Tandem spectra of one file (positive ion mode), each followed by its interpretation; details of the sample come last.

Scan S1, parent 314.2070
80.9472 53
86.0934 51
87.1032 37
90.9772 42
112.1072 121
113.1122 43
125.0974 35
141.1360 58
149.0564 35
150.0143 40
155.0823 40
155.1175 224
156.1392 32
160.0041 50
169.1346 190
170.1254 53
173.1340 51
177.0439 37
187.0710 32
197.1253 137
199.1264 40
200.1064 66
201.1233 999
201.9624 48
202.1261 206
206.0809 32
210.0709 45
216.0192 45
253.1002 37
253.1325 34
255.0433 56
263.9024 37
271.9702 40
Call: Likely formula C15H27N3O4 ([M+H]+, ion C15H28N3O4+). Retention 2.2 min.
Chance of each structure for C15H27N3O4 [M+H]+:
19% CC(C)CC(N)C(=O)N1CCC(C(=O)NC(C)C(=O)O)CC1
81% not listed
Peak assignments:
155.0823: C7H11N2O2+
155.1175: C8H15N2O+
200.1064: C13H14NO+
201.1233: C9H17N2O3+

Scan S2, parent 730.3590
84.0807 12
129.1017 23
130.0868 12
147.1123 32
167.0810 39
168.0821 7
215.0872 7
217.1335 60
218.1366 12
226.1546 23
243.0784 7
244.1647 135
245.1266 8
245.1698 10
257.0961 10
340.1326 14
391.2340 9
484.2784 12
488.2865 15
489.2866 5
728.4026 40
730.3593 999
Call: Likely formula C35H51N7O8S ([M+H]+, ion C35H52N7O8S+). Retention 2.6 min.
Peak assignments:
84.0807: C5H10N+
129.1017: C6H13N2O+
130.0868: C6H12NO2+
147.1123: C6H15N2O2+
167.0810: C8H11N2O2+
217.1335: C13H17N2O+
226.1546: C11H20N3O2+
244.1647: C11H22N3O3+
245.1266: C14H17N2O2+
730.3593: precursor

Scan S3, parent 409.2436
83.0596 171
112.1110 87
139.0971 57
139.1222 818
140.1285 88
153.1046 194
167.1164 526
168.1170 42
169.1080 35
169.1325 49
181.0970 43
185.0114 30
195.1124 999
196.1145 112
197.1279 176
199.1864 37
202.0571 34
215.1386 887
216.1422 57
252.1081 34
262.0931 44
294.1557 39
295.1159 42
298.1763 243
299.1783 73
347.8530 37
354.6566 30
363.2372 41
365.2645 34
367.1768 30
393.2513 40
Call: Likely formula C20H32N4O5 ([M+H]+, ion C20H33N4O5+). Likely class: Carboxylic acids and derivatives. Retention 2.4 min.
Chance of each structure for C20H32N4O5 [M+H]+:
7% CC(C)C(NC(=O)C1CCCN1C(=O)C1CCCN1C(=O)C1CCCN1)C(=O)O (in silico)
5% CC(C)C(NC(=O)C1CCCN1C(=O)C1CCCN1)C(=O)N1CCCC1C(=O)O (in silico)
88% not listed
Peak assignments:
83.0596: C4H7N2+
112.1110: C7H14N+
139.0971: C6H11N4+
139.1222: C8H15N2+
167.1164: C9H15N2O+
169.1325: C9H17N2O+
181.0970: C9H13N2O2+
195.1124: C10H15N2O2+
197.1279: C10H17N2O2+
215.1386: C10H19N2O3+
298.1763: C14H24N3O4+
363.2372: C19H31N4O3+ (CH2O2 lost)

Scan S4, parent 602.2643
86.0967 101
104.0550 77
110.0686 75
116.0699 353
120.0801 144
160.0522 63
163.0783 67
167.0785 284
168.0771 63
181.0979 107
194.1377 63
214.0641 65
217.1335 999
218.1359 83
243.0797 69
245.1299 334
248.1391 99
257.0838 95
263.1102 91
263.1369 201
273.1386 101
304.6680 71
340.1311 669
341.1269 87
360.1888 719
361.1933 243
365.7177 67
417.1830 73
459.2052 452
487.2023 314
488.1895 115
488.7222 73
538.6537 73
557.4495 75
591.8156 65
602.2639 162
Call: Likely formula C29H39N5O7S ([M+H]+, ion C29H40N5O7S+). Likely class: Polypeptides. Retention 2.8 min.
Chance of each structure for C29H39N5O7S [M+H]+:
21% CSCCC(NC(=O)C1CCC(=O)N1)C(=O)N1CCCC1C(=O)NC(Cc1ccccc1)C(=O)N1CCCC1C(=O)O (in silico)
79% not listed
Peak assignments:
86.0967: C5H12N+
116.0699: C5H10NO2+
120.0801: C8H10N+
163.0783: C7H15O2S+
168.0771: C7H10N3O2+
181.0979: C9H13N2O2+
194.1377: C8H20NO4+
217.1335: C13H17N2O+
248.1391: C13H18N3O2+
340.1311: C15H22N3O4S+
341.1269: C14H21N4O4S+
417.1830: C22H29N2O4S+
488.1895: C26H26N5O5+
602.2639: precursor

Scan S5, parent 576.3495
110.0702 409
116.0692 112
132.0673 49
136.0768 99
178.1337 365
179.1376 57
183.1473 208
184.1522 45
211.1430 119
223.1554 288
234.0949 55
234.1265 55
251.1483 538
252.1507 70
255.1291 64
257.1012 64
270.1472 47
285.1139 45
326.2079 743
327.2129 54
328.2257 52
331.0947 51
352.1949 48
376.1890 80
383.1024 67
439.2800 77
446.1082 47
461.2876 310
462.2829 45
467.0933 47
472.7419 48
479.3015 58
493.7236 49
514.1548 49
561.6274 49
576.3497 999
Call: Likely formula C28H45N7O6 ([M+H]+, ion C28H46N7O6+). Likely class: Polypeptides. Retention 2.5 min.
Chance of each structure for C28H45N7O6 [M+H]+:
13% CC(C)CC(NC(=O)C1CCCN1C(=O)C(CC(C)C)NC(=O)C(N)Cc1cnc[nH]1)C(=O)N1CCCC1C(=O)O
4% CCC(C)C(NC(=O)C1CCCN1C(=O)C(NC(=O)C(N)Cc1cnc[nH]1)C(C)CC)C(=O)N1CCCC1C(=O)O (in silico)
3% CCC(C)C(NC(=O)C(N)Cc1cnc[nH]1)C(=O)N1CCCC1C(=O)NC(CC(C)C)C(=O)N1CCCC1C(=O)O (in silico)
80% not listed
Peak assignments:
110.0702: C5H8N3+
178.1337: C10H16N3+
211.1430: C11H19N2O2+
223.1554: C11H19N4O+
234.1265: C17H16N+
255.1291: C7H19N4O6+
285.1139: C18H13N4+
376.1890: C21H28O6+•
576.3497: precursor

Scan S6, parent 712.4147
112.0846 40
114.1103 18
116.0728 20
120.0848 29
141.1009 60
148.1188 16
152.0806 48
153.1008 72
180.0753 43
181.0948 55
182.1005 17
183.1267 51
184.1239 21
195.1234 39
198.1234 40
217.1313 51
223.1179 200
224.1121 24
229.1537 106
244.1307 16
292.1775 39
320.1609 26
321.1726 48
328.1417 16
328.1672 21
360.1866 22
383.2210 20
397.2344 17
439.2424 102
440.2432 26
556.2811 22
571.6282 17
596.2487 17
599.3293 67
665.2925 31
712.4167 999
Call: No confident match or formula. Retention 2.6 min.

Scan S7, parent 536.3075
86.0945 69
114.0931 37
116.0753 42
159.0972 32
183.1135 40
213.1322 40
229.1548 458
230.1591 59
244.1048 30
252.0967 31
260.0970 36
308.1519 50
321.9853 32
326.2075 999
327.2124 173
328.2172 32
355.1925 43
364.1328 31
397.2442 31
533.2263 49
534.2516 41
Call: Likely formula C26H41N5O7 ([M+H]+, ion C26H42N5O7+). Likely class: Polypeptides. Retention 2.8 min.
Chance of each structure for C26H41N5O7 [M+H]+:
10% CCC(C)C(NC(=O)C1CCCN1C(=O)C1CCCN1C(=O)C(NC(=O)C1CCC(=O)N1)C(C)C)C(=O)O (in silico)
6% CC(C)CC(NC(=O)C1CCCN1C(=O)C1CCCN1C(=O)C(NC(=O)C1CCC(=O)N1)C(C)C)C(=O)O (in silico)
84% not listed
Peak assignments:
229.1548: C11H21N2O3+
326.2075: C16H28N3O4+

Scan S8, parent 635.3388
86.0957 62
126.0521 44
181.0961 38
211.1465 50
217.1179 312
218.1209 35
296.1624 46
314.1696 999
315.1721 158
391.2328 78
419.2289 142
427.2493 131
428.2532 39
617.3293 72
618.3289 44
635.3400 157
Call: Likely formula C30H46N6O9 ([M+H]+, ion C30H47N6O9+). Retention 2.5 min.
Chance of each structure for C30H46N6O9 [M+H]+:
13% CC(C)CC(NC(=O)C1CCCN1C(=O)C1CCC(=O)N1)C(=O)N1CCCC1C(=O)N1CCCC1C(=O)NC(C(=O)O)C(C)O (in silico)
3% CCC(C)C(NC(=O)C1CCCN1C(=O)C1CCC(=O)N1)C(=O)N1CCCC1C(=O)N1CCCC1C(=O)NC(C(=O)O)C(C)O (in silico)
84% not listed
Peak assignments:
86.0957: C5H12N+
211.1465: C16H19+
314.1696: C14H24N3O5+
617.3293: C30H45N6O8+ (H2O lost)
635.3400: precursor

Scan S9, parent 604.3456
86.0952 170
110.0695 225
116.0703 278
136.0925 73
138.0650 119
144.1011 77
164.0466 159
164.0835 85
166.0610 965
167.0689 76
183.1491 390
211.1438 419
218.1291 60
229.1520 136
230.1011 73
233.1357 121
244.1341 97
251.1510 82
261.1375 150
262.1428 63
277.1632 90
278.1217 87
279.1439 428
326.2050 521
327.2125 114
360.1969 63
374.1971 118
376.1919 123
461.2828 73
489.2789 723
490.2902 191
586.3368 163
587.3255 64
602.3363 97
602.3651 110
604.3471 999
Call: Likely formula C29H45N7O7 ([M+H]+, ion C29H46N7O7+). Likely class: Polypeptides. Retention 2.7 min.
Peak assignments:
86.0952: C5H12N+
116.0703: C5H10NO2+
138.0650: C6H8N3O+
144.1011: C7H14NO2+
164.0466: C9H8O3+•
166.0610: C7H8N3O2+
167.0689: C9H11O3+
183.1491: C10H19N2O+
211.1438: C11H19N2O2+
218.1291: C12H16N3O+
230.1011: C10H16NO5+
233.1357: C7H17N6O3+
261.1375: C18H17N2+
360.1969: C13H26N7O5+
374.1971: C21H28NO5+
376.1919: C13H26N7O6+
489.2789: C24H37N6O5+
586.3368: C29H44N7O6+ (H2O lost)
604.3471: precursor

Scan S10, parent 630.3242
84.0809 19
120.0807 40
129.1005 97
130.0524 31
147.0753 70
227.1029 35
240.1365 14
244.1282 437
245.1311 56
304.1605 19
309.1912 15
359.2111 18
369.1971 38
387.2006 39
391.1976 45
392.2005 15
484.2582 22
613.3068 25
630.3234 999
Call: Likely formula C30H43N7O8 ([M+H]+, ion C30H44N7O8+). Likely class: Polypeptides. Retention 2.3 min.
Chance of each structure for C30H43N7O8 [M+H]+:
23% NCCCCC(NC(=O)C1CCC(=O)N1)C(=O)NC(Cc1ccccc1)C(=O)N1CCCC1C(=O)NC(CCC(N)=O)C(=O)O (in silico)
77% not listed
Peak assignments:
84.0809: C5H10N+
120.0807: C8H10N+
147.0753: C5H11N2O3+
304.1605: C11H22N5O5+
369.1971: C13H29N4O8+
630.3234: precursor

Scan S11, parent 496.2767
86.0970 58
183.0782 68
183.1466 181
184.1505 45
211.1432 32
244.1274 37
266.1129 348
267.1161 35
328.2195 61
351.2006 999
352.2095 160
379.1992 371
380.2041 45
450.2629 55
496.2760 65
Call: Likely formula C23H37N5O7 ([M+H]+, ion C23H38N5O7+). Likely class: Polypeptides. Retention 2.6 min.
Chance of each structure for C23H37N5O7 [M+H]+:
15% CCC(C)C(NC(=O)C1CCCN1C(=O)CNC(=O)C1CCC(=O)N1)C(=O)NC(C(=O)O)C(C)C (in silico)
4% CC(C)CC(NC(=O)C1CCCN1C(=O)CNC(=O)C1CCC(=O)N1)C(=O)NC(C(=O)O)C(C)C (in silico)
81% not listed
Peak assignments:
86.0970: C5H12N+
266.1129: C12H16N3O4+
328.2195: C11H30N5O6+
351.2006: C17H27N4O4+
496.2760: precursor

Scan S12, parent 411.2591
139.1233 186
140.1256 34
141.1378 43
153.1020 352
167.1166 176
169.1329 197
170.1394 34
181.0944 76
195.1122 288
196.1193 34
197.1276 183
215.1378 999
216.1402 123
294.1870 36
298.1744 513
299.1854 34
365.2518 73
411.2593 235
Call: Likely formula C20H34N4O5 ([M+H]+, ion C20H35N4O5+). Retention 2.4 min.
Peak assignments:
139.1233: C8H15N2+
141.1378: C8H17N2+
153.1020: C8H13N2O+
167.1166: C9H15N2O+
169.1329: C9H17N2O+
195.1122: C10H15N2O2+
197.1276: C10H17N2O2+
215.1378: C10H19N2O3+
298.1744: C14H24N3O4+
365.2518: C19H33N4O3+ (CH2O2 lost)
411.2593: precursor

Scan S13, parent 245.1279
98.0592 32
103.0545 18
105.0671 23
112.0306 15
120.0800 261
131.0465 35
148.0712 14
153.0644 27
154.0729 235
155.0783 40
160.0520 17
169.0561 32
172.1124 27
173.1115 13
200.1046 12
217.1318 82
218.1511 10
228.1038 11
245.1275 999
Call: Ion formula C14H17N2O2+; adduct and structure open. Likely class: Carboxylic acids and derivatives. Retention 2.5 min.
Peak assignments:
98.0592: C5H8NO+
103.0545: C8H7+
120.0800: C8H10N+
153.0644: C7H9N2O2+ (C7H8 lost)
154.0729: C7H10N2O2+•
172.1124: C12H14N+ (C2H3NO2 lost)
217.1318: C13H17N2O+ (CO lost)
245.1275: precursor

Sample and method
Organism listed for the study: Homo sapiens
Acquired on: maXis
Preparation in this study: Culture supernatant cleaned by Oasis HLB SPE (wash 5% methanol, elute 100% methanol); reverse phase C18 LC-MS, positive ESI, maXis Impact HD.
This injection: setting: anaerobic; strain: Prevotella disiens DNF00882; extract: SPE, 100% methanol elution; method: C18 reverse phase, positive ESI, maXis Impact HD; medium: tryptic soy broth; material: culture supernatant
Dataset: HMP cultures full set
